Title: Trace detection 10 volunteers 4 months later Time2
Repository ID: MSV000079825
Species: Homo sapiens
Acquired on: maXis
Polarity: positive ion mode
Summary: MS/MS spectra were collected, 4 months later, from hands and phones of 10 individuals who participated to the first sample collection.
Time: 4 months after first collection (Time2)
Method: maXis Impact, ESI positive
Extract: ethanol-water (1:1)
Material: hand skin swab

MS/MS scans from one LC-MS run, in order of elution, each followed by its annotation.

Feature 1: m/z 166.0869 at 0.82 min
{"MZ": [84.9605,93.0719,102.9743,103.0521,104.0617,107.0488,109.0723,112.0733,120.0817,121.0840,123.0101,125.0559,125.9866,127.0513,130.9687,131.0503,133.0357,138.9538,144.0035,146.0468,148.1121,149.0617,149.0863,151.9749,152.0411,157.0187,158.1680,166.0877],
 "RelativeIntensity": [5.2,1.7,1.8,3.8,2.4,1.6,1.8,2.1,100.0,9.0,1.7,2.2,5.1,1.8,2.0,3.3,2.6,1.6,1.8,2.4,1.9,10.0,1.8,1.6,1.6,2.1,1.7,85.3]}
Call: Composition C9H12NO2+; not identified further.
Assigned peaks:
- 166.0877 precursor
- 120.0817 C8H10N+
Candidates, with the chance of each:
- Cinnamic acid, O=C(O)C=Cc1ccccc1 as [M+NH4]+ 0.25
- Phenylalanine, NC(Cc1ccccc1)C(=O)O as [M+H]+ 0.09
- not listed 0.66

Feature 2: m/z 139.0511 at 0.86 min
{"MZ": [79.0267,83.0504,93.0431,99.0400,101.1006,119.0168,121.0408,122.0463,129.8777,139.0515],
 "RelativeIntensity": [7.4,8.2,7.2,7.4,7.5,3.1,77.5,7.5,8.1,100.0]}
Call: C6H7N2O2+; most likely C6H6N2O2 as [M+H]+. No structure assigned.
Assigned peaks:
- 139.0515 precursor
- 121.0408 C6H5N2O+
- 93.0431 C5H5N2+
- 83.0504 C5H7O+
Candidates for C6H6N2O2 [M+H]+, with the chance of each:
- Urocanic acid, O=C(O)C=Cc1cnc[nH]1 0.34
- 2-aminonicotinic acid, Nc1ncccc1C(=O)O 0.07
- Nicoxamat, O=C(NO)c1cccnc1 0.04
- not listed 0.55

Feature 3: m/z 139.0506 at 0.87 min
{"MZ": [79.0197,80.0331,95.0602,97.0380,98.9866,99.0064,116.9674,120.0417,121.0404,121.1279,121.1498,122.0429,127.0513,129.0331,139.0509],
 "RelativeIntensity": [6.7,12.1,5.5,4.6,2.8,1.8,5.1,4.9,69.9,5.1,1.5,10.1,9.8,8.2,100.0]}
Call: C6H7N2O2+; most likely C6H6N2O2 as [M+H]+. No structure assigned.
Assigned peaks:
- 139.0509 precursor
- 121.0404 C6H5N2O+
- 97.0380 C4H5N2O+
- 95.0602 C5H7N2+
Candidates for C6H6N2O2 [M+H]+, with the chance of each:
- 2-aminonicotinic acid, Nc1ncccc1C(=O)O 0.30
- Urocanic acid, O=C(O)C=Cc1cnc[nH]1 0.09
- 4-aminonicotinic acid, Nc1ccncc1C(=O)O 0.07
- Nicoxamat, O=C(NO)c1cccnc1 0.06
- not listed 0.48

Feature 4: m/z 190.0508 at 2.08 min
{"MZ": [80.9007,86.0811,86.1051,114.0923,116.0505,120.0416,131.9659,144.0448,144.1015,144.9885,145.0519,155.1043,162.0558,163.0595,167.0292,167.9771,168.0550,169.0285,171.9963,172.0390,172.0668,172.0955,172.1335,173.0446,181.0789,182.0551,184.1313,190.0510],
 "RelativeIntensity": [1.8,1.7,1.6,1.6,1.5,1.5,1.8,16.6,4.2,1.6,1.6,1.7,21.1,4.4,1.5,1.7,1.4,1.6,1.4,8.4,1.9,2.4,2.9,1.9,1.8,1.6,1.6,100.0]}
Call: C10H8NO3+; most likely C10H7NO3 as [M+H]+. No structure assigned.
Assigned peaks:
- 190.0510 precursor
- 172.0390 C10H6NO2+
- 162.0558 C9H8NO2+
- 144.0448 C9H6NO+
- 116.0505 C8H6N+
Candidates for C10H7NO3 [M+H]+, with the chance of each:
- Kynurenic acid, O=C(O)c1cc(=O)c2ccccc2[nH]1 0.25
- 8-hydroxy-2-quinolinecarboxylic acid, O=C(O)c1ccc2cccc(O)c2n1 0.05
- not listed 0.70

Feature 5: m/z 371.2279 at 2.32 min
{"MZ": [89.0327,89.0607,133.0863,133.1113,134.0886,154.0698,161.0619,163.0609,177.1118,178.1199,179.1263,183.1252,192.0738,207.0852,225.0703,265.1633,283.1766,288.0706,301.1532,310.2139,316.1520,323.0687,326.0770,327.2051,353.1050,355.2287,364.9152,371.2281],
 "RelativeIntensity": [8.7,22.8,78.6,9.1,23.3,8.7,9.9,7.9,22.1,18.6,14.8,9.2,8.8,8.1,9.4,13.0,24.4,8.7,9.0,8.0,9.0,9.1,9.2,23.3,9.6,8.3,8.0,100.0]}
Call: Composition C16H35O9+; not identified further. May be an in-source fragment.
Assigned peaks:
- 371.2281 precursor
- 283.1766 C12H27O7+
- 265.1633 C12H25O6+
- 179.1263 C8H19O4+
- 177.1118 C8H17O4+
- 163.0609 C6H11O5+
- 133.0863 C6H13O3+
- 89.0607 C4H9O2+

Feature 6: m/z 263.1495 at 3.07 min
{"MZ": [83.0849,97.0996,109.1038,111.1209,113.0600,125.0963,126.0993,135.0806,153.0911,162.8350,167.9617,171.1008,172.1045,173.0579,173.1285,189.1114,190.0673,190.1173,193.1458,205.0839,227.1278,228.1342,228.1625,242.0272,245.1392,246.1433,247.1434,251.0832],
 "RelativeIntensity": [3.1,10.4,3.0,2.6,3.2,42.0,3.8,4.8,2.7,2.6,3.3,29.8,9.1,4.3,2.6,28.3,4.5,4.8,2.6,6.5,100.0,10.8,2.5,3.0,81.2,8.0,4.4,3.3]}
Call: C12H23O6+; most likely C12H22O6 as [M+H]+. No structure assigned. Class: Hydroxy acids and derivatives.
Assigned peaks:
- 245.1392 C12H21O5+
- 227.1278 C12H19O4+
- 189.1114 C9H17O4+
- 171.1008 C9H15O3+
- 135.0806 C9H11O+
- 125.0963 C8H13O+
- 97.0996 C7H13+

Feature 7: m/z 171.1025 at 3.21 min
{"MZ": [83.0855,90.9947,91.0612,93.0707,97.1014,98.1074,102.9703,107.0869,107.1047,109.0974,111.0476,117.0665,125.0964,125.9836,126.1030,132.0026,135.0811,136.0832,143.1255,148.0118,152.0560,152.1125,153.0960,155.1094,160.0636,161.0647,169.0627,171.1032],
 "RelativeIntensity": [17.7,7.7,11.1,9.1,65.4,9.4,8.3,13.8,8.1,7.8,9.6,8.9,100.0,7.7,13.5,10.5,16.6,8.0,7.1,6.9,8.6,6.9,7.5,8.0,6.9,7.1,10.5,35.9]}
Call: Composition C9H15O3+; not identified further.
Assigned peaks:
- 171.1032 precursor
- 135.0811 C9H11O+
- 125.0964 C8H13O+
- 107.0869 C8H11+
- 97.1014 C7H13+
- 93.0707 C7H9+
- 83.0855 C6H11+
Candidates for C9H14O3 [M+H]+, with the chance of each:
- 3-butyl-3-methyloxolane-2,5-dione, CCCCC1(C)CC(=O)OC1=O 0.05
- 3,3,4,4-tetramethyloxane-2,6-dione, CC1(C)CC(=O)OC(=O)C1(C)C 0.05
- 3-methyl-3-propyloxane-2,6-dione, CCCC1(C)CCC(=O)OC1=O 0.03
- not listed 0.87

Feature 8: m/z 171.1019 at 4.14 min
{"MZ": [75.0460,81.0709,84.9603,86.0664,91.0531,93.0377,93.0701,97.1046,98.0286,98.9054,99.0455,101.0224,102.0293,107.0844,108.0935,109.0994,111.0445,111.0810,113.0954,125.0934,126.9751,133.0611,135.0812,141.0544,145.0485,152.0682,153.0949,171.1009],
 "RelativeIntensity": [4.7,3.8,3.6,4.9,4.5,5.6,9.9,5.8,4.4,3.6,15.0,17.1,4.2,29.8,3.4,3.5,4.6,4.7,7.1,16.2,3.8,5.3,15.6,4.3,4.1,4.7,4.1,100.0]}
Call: Composition C9H15O3+; not identified further.
Assigned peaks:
- 171.1009 precursor
- 141.0544 C7H9O3+
- 135.0812 C9H11O+
- 113.0954 C7H13O+
- 111.0810 C7H11O+
- 111.0445 C6H7O2+
- 109.0994 C8H13+
- 107.0844 C8H11+
- 101.0224 C4H5O3+
- 99.0455 C5H7O2+
- 93.0701 C7H9+
- 91.0531 C7H7+
- 81.0709 C6H9+
Candidates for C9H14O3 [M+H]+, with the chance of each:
- CC1CC(O)C2CC(=O)OCC12 0.04
- 5-methyl-3-(2-oxobutyl)-dihydrofuran-2-one, CCC(=O)CC1CC(C)OC1=O 0.04
- CC1CC2OC(=O)CC2C1CO 0.04
- O=C1CC2CCCCC(O)C2O1 0.03
- not listed 0.85

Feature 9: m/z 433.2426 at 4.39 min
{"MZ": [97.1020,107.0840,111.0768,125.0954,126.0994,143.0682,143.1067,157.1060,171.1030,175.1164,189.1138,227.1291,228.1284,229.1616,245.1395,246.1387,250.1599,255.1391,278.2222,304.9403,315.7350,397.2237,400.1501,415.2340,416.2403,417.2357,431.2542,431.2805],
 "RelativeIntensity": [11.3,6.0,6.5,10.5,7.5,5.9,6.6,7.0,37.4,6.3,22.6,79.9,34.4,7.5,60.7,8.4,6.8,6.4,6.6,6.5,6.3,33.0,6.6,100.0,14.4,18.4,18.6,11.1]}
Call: Ion formula probably C21H37O9+.
Assigned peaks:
- 415.2340 C21H35O8+
- 397.2237 C21H33O7+
- 245.1395 C12H21O5+
- 227.1291 C12H19O4+
- 189.1138 C9H17O4+
- 171.1030 C9H15O3+
- 143.1067 C8H15O2+
- 143.0682 C7H11O3+
- 125.0954 C8H13O+
- 107.0840 C8H11+
- 97.1020 C7H13+
